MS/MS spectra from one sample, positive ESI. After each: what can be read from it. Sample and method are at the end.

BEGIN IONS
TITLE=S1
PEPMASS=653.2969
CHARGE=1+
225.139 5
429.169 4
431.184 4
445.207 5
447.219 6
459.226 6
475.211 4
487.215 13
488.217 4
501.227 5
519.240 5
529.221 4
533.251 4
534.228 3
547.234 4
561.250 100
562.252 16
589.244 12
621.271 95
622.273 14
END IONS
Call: Fragment formulas: 621.271 C36H37N4O6+, 561.250 C34H33N4O4+. Ion C37H41N4O7+, likely [M+H]+ of C37H40N4O7; structure open. Likely class: Tetrapyrroles and derivatives. (p = 0.97). Collision energy 27.5.
Candidates for C37H40N4O7 [M+H]+, with the chance of each: C=Cc1c2[nH]c(c1C)C=C1N=C(C(=C(O)C(=O)OC)C3=NC(=CC4=NC(=C2)C(C)=C4CC)C(C)=C3C(=O)OC)C(CCC(=O)OC)C1C 14%; C=Cc1c(C)c2cc3nc(c4c5nc(cc6[nH]c(cc1[nH]2)c(C)c6CC)C(C)=C5C(=O)OC4(OC)C(=O)OC)C(CCC(=O)OC)C3C 8%; none of these 78%

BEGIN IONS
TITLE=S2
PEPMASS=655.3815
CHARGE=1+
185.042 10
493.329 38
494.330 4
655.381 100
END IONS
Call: Fragment formulas: 493.329 C30H46NaO4+, 185.042 C6H10NaO5+. Ion C36H56NaO9+, likely [M+Na]+ of C36H56O9; structure open. Likely class: Prenol lipids. (p = 0.99). Collision energy 27.5.

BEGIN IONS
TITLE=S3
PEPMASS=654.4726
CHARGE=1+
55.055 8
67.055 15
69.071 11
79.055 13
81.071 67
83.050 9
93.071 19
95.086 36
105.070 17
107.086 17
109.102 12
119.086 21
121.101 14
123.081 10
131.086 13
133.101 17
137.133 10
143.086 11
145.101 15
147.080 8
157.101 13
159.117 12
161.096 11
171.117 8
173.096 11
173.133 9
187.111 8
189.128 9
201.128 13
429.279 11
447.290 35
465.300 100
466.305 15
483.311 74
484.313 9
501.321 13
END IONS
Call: Ion C40H64NO6+, likely [M+NH4]+ of C40H60O6; structure open. (p = 0.96). Collision energy 27.5.

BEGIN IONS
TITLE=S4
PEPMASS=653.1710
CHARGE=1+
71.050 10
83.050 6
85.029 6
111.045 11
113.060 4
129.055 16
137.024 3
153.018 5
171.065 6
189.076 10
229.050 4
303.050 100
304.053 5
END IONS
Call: The ion is C29H33O17+. Likely class: Flavonoids. (p = 1.00). Collision energy 27.5.

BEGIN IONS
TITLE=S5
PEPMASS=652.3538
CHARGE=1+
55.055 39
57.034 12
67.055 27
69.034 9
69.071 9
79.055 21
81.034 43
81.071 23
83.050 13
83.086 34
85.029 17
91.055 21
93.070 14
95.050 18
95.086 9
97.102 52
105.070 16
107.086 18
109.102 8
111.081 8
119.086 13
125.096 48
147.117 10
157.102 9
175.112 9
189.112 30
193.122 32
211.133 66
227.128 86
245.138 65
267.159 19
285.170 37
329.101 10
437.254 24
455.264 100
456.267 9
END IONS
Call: Main product ions: 455.264 C24H39O8+, 227.128 C12H19O4+, 211.133 C12H19O3+. Ion C30H54NO14+, likely [M+NH4]+ of C30H50O14; structure open. (p = 0.99). Collision energy 27.5.

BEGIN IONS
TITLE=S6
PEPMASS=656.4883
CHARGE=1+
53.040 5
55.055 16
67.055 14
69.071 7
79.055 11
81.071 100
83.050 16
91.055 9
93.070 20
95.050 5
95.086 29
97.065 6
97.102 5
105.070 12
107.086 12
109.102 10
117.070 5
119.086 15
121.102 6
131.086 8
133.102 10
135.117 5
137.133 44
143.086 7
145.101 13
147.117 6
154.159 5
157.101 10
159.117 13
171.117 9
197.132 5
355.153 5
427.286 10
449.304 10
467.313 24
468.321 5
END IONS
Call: Assigned ions: 137.133 C10H17+, 95.086 C7H11+, 93.070 C7H9+, 83.050 C5H7O+, 81.071 C6H9+, 55.055 C4H7+. Ion C40H66NO6+, likely [M+NH4]+ of C40H62O6; structure open. Likely class: Prenol lipids. (p = 0.97). Collision energy 27.5.

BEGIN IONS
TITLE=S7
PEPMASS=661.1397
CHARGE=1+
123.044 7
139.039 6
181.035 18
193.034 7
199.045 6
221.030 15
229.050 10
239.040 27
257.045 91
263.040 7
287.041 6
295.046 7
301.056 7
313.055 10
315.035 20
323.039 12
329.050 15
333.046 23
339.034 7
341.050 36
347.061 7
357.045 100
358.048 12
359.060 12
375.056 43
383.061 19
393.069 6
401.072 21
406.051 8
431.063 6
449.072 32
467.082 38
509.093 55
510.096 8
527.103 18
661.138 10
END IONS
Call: Assigned ions: 357.045 C14H13O11+, 257.045 C14H9O5+. C30H29O17+ fits the precursor and fragments; [M+H]+ of C30H28O17. Structure not assigned. Collision energy 27.5.

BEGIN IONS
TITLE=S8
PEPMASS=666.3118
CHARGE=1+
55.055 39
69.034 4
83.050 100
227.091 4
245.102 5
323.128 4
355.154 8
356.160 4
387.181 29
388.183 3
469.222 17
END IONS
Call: Peaks explained: 469.222 C27H33O7+, 387.181 C22H27O6+, 83.050 C5H7O+, 55.055 C4H7+. Ion C33H48NO13+, likely [M+NH4]+ of C33H44O13; structure open. Likely class: Tannins. (p = 0.99). Collision energy 27.5.

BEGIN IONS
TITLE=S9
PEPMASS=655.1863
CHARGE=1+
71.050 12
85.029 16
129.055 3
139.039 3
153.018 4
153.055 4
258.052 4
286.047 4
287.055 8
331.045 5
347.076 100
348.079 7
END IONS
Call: Peaks explained: 347.076 C17H15O8+, 85.029 C4H5O2+. The ion is C29H35O17+. Likely class: Flavonoids. (p = 1.00). Collision energy 27.5.

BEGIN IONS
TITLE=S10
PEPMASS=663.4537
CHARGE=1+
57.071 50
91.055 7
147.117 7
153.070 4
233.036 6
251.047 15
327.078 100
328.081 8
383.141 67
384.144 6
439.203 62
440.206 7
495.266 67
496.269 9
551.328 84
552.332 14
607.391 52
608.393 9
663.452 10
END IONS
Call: Assigned ions: 551.328 C34H48O4P+, 495.266 C30H40O4P+, 383.141 C22H24O4P+, 327.078 C18H16O4P+. C42H63O4P, [M+H]+: Tris(2,4-di-tert-butylphenyl)phosphate or an isomer (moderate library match). CC(C)(C)c1ccc(OP(=O)(Oc2ccc(C(C)(C)C)cc2C(C)(C)C)Oc2ccc(C(C)(C)C)cc2C(C)(C)C)c(C(C)(C)C)c1. Class: Organic phosphoric acids and derivatives. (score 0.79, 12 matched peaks). Collision energy 27.5.

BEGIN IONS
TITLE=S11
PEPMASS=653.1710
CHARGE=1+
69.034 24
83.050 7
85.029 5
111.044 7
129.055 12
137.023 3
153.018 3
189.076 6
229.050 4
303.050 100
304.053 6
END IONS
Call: Fragments: 303.050 C15H11O7+, 69.034 C4H5O+. The ion is C29H33O17+. Likely class: Flavonoids. (p = 1.00). Collision energy 27.5.

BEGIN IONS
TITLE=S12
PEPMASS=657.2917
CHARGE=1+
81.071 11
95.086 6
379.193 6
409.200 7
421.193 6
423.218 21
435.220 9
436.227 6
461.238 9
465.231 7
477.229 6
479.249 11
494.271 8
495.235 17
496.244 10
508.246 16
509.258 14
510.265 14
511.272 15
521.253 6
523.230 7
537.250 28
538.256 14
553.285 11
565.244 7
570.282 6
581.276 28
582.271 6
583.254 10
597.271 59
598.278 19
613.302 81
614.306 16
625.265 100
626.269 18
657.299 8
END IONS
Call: Main product ions: 625.265 C35H37N4O7+, 613.302 C35H41N4O6+. Ion C36H41N4O8+, likely [M+H]+ of C36H40N4O8; structure open. Likely class: Tetrapyrroles and derivatives. (p = 0.91). Collision energy 27.5.

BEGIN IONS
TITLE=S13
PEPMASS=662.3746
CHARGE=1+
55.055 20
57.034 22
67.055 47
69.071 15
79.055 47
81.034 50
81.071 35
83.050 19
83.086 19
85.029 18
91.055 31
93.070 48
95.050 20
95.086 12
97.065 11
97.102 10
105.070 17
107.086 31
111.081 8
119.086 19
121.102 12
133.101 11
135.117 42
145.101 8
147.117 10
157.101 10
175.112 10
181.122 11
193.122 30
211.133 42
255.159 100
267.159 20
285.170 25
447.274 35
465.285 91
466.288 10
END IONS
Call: Peaks explained: 465.285 C26H41O7+, 255.159 C14H23O4+. Ion C32H56NO13+, likely [M+NH4]+ of C32H52O13; structure open. (p = 0.93). Collision energy 27.5.

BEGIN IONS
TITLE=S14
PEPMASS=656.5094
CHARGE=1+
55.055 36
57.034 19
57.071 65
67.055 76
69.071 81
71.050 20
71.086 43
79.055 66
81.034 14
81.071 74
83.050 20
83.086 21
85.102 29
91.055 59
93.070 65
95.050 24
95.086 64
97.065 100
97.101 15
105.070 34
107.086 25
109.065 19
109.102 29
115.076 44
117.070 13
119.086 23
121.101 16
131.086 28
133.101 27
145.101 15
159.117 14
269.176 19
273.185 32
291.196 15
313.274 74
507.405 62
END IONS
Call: Fragment formulas: 97.065 C6H9O+, 69.071 C5H9+, 67.055 C5H7+. Ion C37H70NO8+, likely [M+NH4]+ of C37H66O8; structure open. Likely class: Fatty Acyls. (p = 0.99). Collision energy 27.5.
Candidates for C37H66O8 [M+NH4]+, with the chance of each: CCCCCCCCCCCCCCCC(=O)OCC(O)COC(=O)CC=CCC1C(O)CC(O)C1C=CC(O)CCCCC 8%; Bullatalicin, CCCCCCCCCCC(O)C1CCC(C(O)CCC(O)C2CCC(CCCCCCCC(O)CC3=CC(C)OC3=O)O2)O1 4%; none of these 88%

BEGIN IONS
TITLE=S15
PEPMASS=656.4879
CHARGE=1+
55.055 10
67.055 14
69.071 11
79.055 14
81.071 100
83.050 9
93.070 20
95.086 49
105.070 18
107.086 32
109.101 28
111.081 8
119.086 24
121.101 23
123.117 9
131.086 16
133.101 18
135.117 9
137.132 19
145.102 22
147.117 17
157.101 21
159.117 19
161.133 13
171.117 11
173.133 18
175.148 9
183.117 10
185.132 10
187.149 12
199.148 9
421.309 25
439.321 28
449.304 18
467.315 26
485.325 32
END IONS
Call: Main product ions: 95.086 C7H11+, 81.071 C6H9+. Ion C40H66NO6+, likely [M+NH4]+ of C40H62O6; structure open. Likely class: Prenol lipids. (p = 0.99). Collision energy 27.5.

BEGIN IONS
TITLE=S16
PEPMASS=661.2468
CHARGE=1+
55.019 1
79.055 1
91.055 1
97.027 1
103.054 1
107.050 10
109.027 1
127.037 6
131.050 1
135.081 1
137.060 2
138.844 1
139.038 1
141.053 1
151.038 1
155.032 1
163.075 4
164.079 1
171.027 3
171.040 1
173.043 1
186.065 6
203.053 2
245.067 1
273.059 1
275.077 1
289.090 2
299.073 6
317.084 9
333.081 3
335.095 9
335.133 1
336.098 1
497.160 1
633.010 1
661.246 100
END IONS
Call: Peaks explained: 335.095 C11H20NaO10+, 333.081 C13H17O10+, 299.073 C11H16NaO8+, 163.075 C10H11O2+, 127.037 C4H8NaO3+, 107.050 C7H7O+. Ion C31H42NaO14+, likely [M+Na]+ of C31H42O14; structure open. (p = 0.99). Collision energy 27.5.

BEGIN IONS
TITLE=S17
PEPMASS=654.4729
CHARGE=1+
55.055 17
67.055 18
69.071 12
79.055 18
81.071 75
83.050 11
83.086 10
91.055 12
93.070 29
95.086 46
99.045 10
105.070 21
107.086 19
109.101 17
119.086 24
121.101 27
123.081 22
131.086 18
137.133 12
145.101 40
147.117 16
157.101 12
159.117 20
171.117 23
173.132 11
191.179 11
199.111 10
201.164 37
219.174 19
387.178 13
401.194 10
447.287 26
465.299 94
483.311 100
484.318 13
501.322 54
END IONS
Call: Main product ions: 483.311 C30H43O5+, 465.299 C30H41O4+. Ion C40H64NO6+, likely [M+NH4]+ of C40H60O6; structure open. (p = 0.96). Collision energy 27.5.

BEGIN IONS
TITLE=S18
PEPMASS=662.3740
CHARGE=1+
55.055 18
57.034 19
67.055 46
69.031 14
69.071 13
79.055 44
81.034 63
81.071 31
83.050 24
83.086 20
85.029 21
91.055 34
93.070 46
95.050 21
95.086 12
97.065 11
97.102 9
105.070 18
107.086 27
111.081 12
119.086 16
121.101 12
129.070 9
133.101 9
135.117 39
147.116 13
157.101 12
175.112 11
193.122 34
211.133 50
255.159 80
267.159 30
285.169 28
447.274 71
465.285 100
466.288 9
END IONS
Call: Peaks explained: 465.285 C26H41O7+, 255.159 C14H23O4+, 81.034 C5H5O+. Ion C32H56NO13+, likely [M+NH4]+ of C32H52O13; structure open. (p = 0.93). Collision energy 27.5.

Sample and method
Organism listed for the study: Schisandra chinensis
Mass spectrometer: Q Exactive
Data set: Reference metabolome of Schisandra chinensis, several tissues, redundant spectra removed
